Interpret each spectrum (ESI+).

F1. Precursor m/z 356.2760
major (> 20 %): 102.050, 120.065 [C4H10NO3+], 338.262. moderate (5–20 %): 95.080, 107.083, 121.066, 174.053, 310.270 [C19H36NO2+ (CH2O2 lost)], 329.101, 339.148, 339.268. minor (≤ 5 %): 103.058, 104.020, 292.248 [C15H34NO4+ (C5H4 lost)].
ID: Ion C20H38NO4+, likely [M+H]+ of C20H37NO4; structure open. (p = 0.92). It comes off at 1083 s.

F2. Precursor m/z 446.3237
major (> 20 %): 321.253 [C24H33+ (C3H11NO4 lost)], 339.266 [C24H35O+ (C3H9NO3 lost)], 340.269, 412.321, 428.315 [C27H42NO3+ (H2O lost)], 429.321. moderate (5–20 %): 95.083, 105.067, 107.083, 366.303, 408.297, 410.319, 413.326, 426.306.
ID: Composition C27H44NO4+; not identified further. (p = 0.90). It comes off at 1130 s.

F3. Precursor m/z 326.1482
major (> 20 %): 280.144 [C17H18N3O+ (CH2O2 lost)], 281.148, 326.149 [C18H20N3O3+ (precursor)]. moderate (5–20 %): 140.048 [C10H6N+ (C8H14N2O3 lost)], 167.060 [C11H7N2+ (C7H13NO3 lost)].
ID: Composition C18H20N3O3+; not identified further. (p = 1.00). It comes off at 1200 s.

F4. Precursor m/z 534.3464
major (> 20 %): 383.330 [C24H47OS+ (C3H5NO6 lost)], 401.339 [C24H49O2S+ (C3H3NO5 lost)], 454.389 [C27H52NO4+ (SO3 lost)], 463.289 [C27H43O4S+ (H9NO3 lost)], 464.286 [C26H42NO4S+ (CH10O3 lost)], 481.295 [C27H45O5S+ (2 H2O + NH3 lost)], 482.298, 484.335. moderate (5–20 %): 105.068 [C8H9+], 109.097, 384.329 [C23H46NOS+ (C4H6O6 lost)], 402.346, 465.288, 532.376.
ID: Composition C27H52NO7S+; not identified further. Likely class: Steroids and steroid derivatives. (p = 0.99). It comes off at 1212 s.

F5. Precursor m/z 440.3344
major (> 20 %): 369.279 [C25H37O2+ (H9NO3 lost)], 370.281, 387.289 [C25H39O3+ (2 H2O + NH3 lost)]. moderate (5–20 %): 105.068, 107.086, 119.085, 337.253 [C24H33O+ (CH13NO4 lost)], 388.292. minor (≤ 5 %): 145.101, 319.243 [C17H35O5+ (C8H11N lost)], 371.284.
ID: Formula C25H42O5, ion [M+NH4]+. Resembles Cholic Acid, Methyl Ester (COC(=O)CCC(C)C1CCC2C3C(O)CC4CC(O)CCC4(C)C3CC(O)C12C) but not peak for peak; possibly an isomer. It comes off at 1225 s.

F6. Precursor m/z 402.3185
major (> 20 %): 102.052, 120.064 [C4H10NO3+], 366.297 [C22H40NO3+ (2 H2O lost)], 384.310 [C22H42NO4+ (H2O lost)]. moderate (5–20 %): 95.081, 265.253 [C18H33O+ (C4H11NO4 lost)], 338.305 [C21H40NO2+ (CH2O2 + H2O lost)], 367.298, 369.278, 385.316.
ID: Ion C22H44NO5+, likely [M+H]+ of C22H43NO5; structure open. Likely class: Carboxylic acids and derivatives. (p = 0.97). It comes off at 1226 s.

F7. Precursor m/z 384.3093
major (> 20 %): 102.051, 120.063 [C4H10NO3+], 366.303, 384.313 [C22H42NO4+ (precursor)]. moderate (5–20 %): 109.093, 110.064, 265.258, 291.189, 310.954, 364.387, 366.159, 367.284 [C22H39O4+ (NH3 lost)], 368.289, 382.404.
ID: Composition C22H42NO4+; not identified further. Likely class: Carboxylic acids and derivatives. (p = 0.98). It comes off at 1241 s.

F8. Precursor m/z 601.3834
major (> 20 %): 412.282 [C26H38NO3+ (C8H15NO4 lost)], 413.287, 430.294 [C26H40NO4+ (C8H13NO3 lost)], 448.301 [C26H42NO5+ (C8H11NO2 lost)]. moderate (5–20 %): 319.241 [C24H31+], 337.250, 414.293, 431.292 [C25H39N2O4+ (C9H14O3 lost)], 449.308, 548.336 [C34H46NO5+ (2 H2O + NH3 lost)], 566.342 [C34H48NO6+ (H2O + NH3 lost)]. minor (≤ 5 %): 549.338.
ID: Ion C34H53N2O7+, likely [M+NH4]+ of C34H49NO7; structure open. Likely class: Steroids and steroid derivatives. (p = 0.97). It comes off at 1256 s.
Ranked candidates for C34H49NO7 [M+NH4]+: CC(CCC(=O)NCC(=O)O)C1CCC2C3C(O)CC4CC(OC(=O)Cc5ccccc5)CCC4(C)C3CC(O)C12C (in silico): 0.09; CC(CCC(=O)NCC(=O)O)C1CCC2C3C(O)CC4CC(O)CCC4(C)C3CC(OC(=O)Cc3ccccc3)C12C (in silico): 0.05; something else: 0.86

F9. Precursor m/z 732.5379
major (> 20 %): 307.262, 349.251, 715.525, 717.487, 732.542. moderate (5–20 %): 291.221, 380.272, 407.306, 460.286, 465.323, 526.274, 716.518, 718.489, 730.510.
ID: No confident match or formula. It comes off at 1291 s.

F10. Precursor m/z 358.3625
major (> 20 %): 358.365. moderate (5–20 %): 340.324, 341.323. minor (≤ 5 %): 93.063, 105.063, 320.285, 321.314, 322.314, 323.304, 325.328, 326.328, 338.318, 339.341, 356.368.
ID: Unassigned. It comes off at 1303 s.

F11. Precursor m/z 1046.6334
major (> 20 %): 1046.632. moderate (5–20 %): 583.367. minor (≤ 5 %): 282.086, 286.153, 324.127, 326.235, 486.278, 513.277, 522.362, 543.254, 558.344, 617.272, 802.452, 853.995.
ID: Not annotated. It comes off at 1361 s.

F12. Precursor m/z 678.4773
major (> 20 %): 661.452 [C35H65O11+ (NH3 lost)], 662.457, 678.479 [C35H68NO11+ (precursor)]. moderate (5–20 %): 121.064 [C8H9O+], 133.085 [C6H13O3+], 291.231 [C19H31O2+], 535.311 [C26H47O11+ (C9H21N lost)]. minor (≤ 5 %): 335.257 [C21H35O3+], 663.455.
ID: Ion C35H68NO11+, likely [M+NH4]+ of C35H64O11; structure open. (p = 0.93). It comes off at 1528 s.
Ranked candidates for C35H64O11 [M+NH4]+: CCCCCCCCCc1ccc(OCCOCCOCCOCCOCCOCCOCCOCCOCCOCCO)cc1: 0.49; CC(C)CCCCCCc1ccc(OCCOCCOCCOCCOCCOCCOCCOCCOCCOCCO)cc1: 0.04; CCCCCCCCCc1ccccc1OCCOCCOCCOCCOCCOCCOCCOCCOCCOCCO: 0.04; CC(C)C(C)CC(C)(C)c1ccc(OCCOCCOCCOCCOCCOCCOCCOCCOCCOCCO)cc1: 0.04; CCCCCCC(C)(C)c1ccc(OCCOCCOCCOCCOCCOCCOCCOCCOCCOCCO)cc1: 0.04; something else: 0.35

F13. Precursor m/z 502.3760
major (> 20 %): 291.231, 359.206 [C18H31O7+ (C9H21N lost)], 360.207, 485.345 [C27H49O7+ (NH3 lost)]. moderate (5–20 %): 121.067, 271.156, 273.222 [C19H29O+], 292.237, 315.181 [C16H27O6+ (C11H25NO lost)], 335.258, 361.212, 486.343 [C26H48NO7+ (CH4 lost)], 502.372 [C27H52NO7+ (precursor)]. minor (≤ 5 %): 133.080.
ID: Ion C27H52NO7+, likely [M+NH4]+ of C27H48O7; structure open. (p = 0.93). It comes off at 1533 s.
Ranked candidates for C27H48O7 [M+NH4]+: CCCCCCC(C)(C)c1ccc(OCCOCCOCCOCCOCCOCCO)cc1: 0.16; CCCCCCCCCc1ccc(OCCOCCOCCOCCOCCOCCO)cc1: 0.04; something else: 0.80

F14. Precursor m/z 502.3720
major (> 20 %): 291.231, 359.205 [C18H31O7+ (C9H21N lost)], 485.346 [C27H49O7+ (NH3 lost)]. moderate (5–20 %): 121.062, 133.085, 271.154 [C14H23O5+], 315.182 [C16H27O6+ (C11H25NO lost)], 335.255, 360.210, 486.353. minor (≤ 5 %): 361.215.
ID: Ion C27H52NO7+, likely [M+NH4]+ of C27H48O7; structure open. (p = 0.95). It comes off at 1540 s.
Ranked candidates for C27H48O7 [M+NH4]+: CCCCCCC(C)(C)c1ccc(OCCOCCOCCOCCOCCOCCO)cc1: 0.16; CCCCCCCCCc1ccc(OCCOCCOCCOCCOCCOCCO)cc1: 0.04; something else: 0.80

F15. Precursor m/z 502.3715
major (> 20 %): 291.231, 359.206 [C18H31O7+ (C9H21N lost)], 485.347 [C27H49O7+ (NH3 lost)]. moderate (5–20 %): 105.068 [C8H9+], 121.064 [C8H9O+], 133.085, 271.153 [C14H23O5+], 292.234, 315.178 [C16H27O6+ (C11H25NO lost)], 335.257, 360.211, 486.350, 502.370 [C27H52NO7+ (precursor)]. minor (≤ 5 %): 361.210.
ID: Ion C27H52NO7+, likely [M+NH4]+ of C27H48O7; structure open. (p = 0.95). It comes off at 1554 s.
Ranked candidates for C27H48O7 [M+NH4]+: CCCCCCC(C)(C)c1ccc(OCCOCCOCCOCCOCCOCCO)cc1: 0.16; CCCCCCCCCc1ccc(OCCOCCOCCOCCOCCOCCO)cc1: 0.04; something else: 0.80

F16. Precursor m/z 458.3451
major (> 20 %): 315.181 [C16H27O6+ (C9H21N lost)], 441.318 [C25H45O6+ (NH3 lost)]. moderate (5–20 %): 121.063 [C8H9O+], 133.086, 291.231, 316.183, 442.322. minor (≤ 5 %): 271.152 [C14H23O5+ (C11H25NO lost)].
ID: Ion C25H48NO6+, likely [M+NH4]+ of C25H44O6; structure open. (p = 0.93). It comes off at 1557 s.
Ranked candidates for C25H44O6 [M+NH4]+: CCCCCCC(C)(C)c1ccc(OCCOCCOCCOCCOCCO)cc1: 0.26; CCCCCCCCCc1ccc(OCCOCCOCCOCCOCCO)cc1: 0.11; CCCCCC(C)(CC)c1ccc(OCCOCCOCCOCCOCCO)cc1: 0.04; something else: 0.59

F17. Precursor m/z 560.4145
major (> 20 %): 305.248 [C20H33O2+], 403.229 [C20H35O8+ (C10H23N lost)], 543.388 [C30H55O8+ (NH3 lost)], 544.385 [C29H54NO8+ (CH4 lost)], 560.417 [C30H58NO8+ (precursor)]. moderate (5–20 %): 133.083, 261.215, 291.227, 315.171, 349.274, 372.230, 399.231, 404.224 [C19H34NO8+ (C11H24 lost)], 525.375 [C30H53O7+ (H2O + NH3 lost)].
ID: Composition C30H58NO8+; not identified further. (p = 0.94). It comes off at 1598 s.

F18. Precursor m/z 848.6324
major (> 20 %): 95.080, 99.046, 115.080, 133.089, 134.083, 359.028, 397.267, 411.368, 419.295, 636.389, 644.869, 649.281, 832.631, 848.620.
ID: Unknown. It comes off at 1759 s.

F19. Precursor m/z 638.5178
major (> 20 %): 371.224 [C16H35O9+], 621.492 [C34H69O9+ (NH3 lost)], 622.490 [C33H68NO9+ (CH4 lost)], 638.519 [C34H72NO9+ (precursor)]. moderate (5–20 %): 327.200 [C14H31O8+], 339.327 [C22H43O2+], 372.221 [C15H34NO9+], 383.357, 623.503. minor (≤ 5 %): 133.080, 283.179, 384.362.
ID: Composition C34H72NO9+; not identified further. (p = 0.94). It comes off at 1985 s.

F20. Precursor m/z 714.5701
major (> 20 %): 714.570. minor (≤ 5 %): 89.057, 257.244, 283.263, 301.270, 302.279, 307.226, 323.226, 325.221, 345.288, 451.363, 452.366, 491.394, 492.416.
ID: No annotation. It comes off at 1988 s.

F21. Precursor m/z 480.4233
major (> 20 %): 463.397 [C26H55O6+ (NH3 lost)]. moderate (5–20 %): 133.084, 313.311, 419.368 [C24H51O5+ (C2H7NO lost)], 464.404. minor (≤ 5 %): 357.335, 465.404.
ID: Ion C26H58NO6+, likely [M+NH4]+ of C26H54O6; structure open. Likely class: Organooxygen compounds. (p = 0.96). It comes off at 1988 s.
Ranked candidates for C26H54O6 [M+NH4]+: 2-[2-[2-[2-(2-hexadecoxyethoxy)ethoxy]ethoxy]ethoxy]ethanol, CCCCCCCCCCCCCCCCOCCOCCOCCOCCOCCO: 0.46; something else: 0.54

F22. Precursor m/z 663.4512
major (> 20 %): 327.076, 383.138 [C22H24O4P+], 439.202 [C26H32O4P+], 551.325 [C34H48O4P+ (C8H16 lost)], 607.387 [C38H56O4P+ (C4H8 lost)], 608.387, 663.452 [C42H64O4P+ (precursor)]. moderate (5–20 %): 328.082, 384.144, 440.208, 495.265 [C30H40O4P+ (C12H24 lost)], 496.262, 661.487. minor (≤ 5 %): 552.315.
ID: Formula C42H63O4P, ion [M+H]+. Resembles Tris(2,4-di-tert-butylphenyl)phosphate (CC(C)(C)c1ccc(OP(=O)(Oc2ccc(C(C)(C)C)cc2C(C)(C)C)Oc2ccc(C(C)(C)C)cc2C(C)(C)C)c(C(C)(C)C)c1) but not peak for peak; possibly an isomer. (Organic acids and derivatives > Organic phosphoric acids and derivatives). It comes off at 2030 s.

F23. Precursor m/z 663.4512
major (> 20 %): 327.075 [C18H16O4P+], 383.141 [C22H24O4P+], 439.200 [C26H32O4P+], 495.268 [C30H40O4P+ (C12H24 lost)], 551.325 [C34H48O4P+ (C8H16 lost)], 607.385 [C38H56O4P+ (C4H8 lost)], 608.394, 663.449 [C42H64O4P+ (precursor)]. moderate (5–20 %): 328.082, 384.144, 440.204, 496.276, 552.334, 609.388.
ID: Composition C42H64O4P+; not identified further. Likely class: Organic phosphoric acids and derivatives. (p = 0.95). It comes off at 2043 s.

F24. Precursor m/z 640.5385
major (> 20 %): 640.535 [C35H68F2N7O+ (precursor)]. moderate (5–20 %): 301.270, 329.305 [C18H38FN4+]. minor (≤ 5 %): 271.259 [C13H31N6+], 285.279, 299.309 [C20H40F+], 300.297 [C17H38N3O+], 302.271, 319.279, 330.302 [C17H37FN5+], 359.314, 411.355, 623.498, 624.510 [C34H64F2N7O+ (CH4 lost)].
ID: C35H68F2N7O+ fits the precursor and fragments; [M+H]+ of C35H67F2N7O. Structure not assigned. It comes off at 2101 s.

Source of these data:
Sample origin: Bacillus axarquiensis
Mass spectrometer: micrOTOF-Q II
Extract: ethyl acetate
Material: bacterial culture extract
Medium: A1 liquid medium
Insecticidal activity class: C
Method: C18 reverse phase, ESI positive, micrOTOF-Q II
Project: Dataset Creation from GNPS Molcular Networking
Keywords: Marine, Bacteria
